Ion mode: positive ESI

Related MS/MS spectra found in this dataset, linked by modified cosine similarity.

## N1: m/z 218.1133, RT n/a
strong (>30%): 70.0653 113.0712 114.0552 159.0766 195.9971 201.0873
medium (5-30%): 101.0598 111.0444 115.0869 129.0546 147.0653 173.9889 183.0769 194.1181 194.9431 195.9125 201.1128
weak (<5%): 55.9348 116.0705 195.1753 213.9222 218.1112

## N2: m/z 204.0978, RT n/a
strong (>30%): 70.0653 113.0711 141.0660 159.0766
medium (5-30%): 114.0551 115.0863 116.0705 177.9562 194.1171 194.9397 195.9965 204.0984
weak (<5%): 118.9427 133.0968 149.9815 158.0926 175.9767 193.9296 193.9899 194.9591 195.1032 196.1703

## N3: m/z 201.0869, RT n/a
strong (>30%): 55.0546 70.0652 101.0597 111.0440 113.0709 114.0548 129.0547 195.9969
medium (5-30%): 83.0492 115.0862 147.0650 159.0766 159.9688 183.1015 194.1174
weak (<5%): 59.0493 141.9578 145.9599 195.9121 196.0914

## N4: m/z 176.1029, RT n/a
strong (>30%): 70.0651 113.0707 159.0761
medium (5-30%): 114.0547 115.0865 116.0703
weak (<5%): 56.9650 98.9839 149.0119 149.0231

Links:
N2 = N4 +CO (27.9949)
N1 = N2 +CH2 (14.0155)
N1 = N3 +H3N (17.0264)

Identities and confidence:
N4: Citrulline, C6H13N3O3, [M+H]+, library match (level 2). SMILES NC(=O)NCCCC(N)C(=O)O. (Carboxylic acids and derivatives)
N2: The ion is C7H14N3O4+. Likely class: Carboxylic acids and derivatives.
N1: [M+H]+ of C8H15N3O4. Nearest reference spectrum Acetylcitrulline, CC(=O)NC(CCCNC(N)=O)C(=O)O; the fit is partial, so an isomer is as likely. Belongs to Organic acids and derivatives / Carboxylic acids and derivatives.
N3: The ion is C8H13N2O4+.
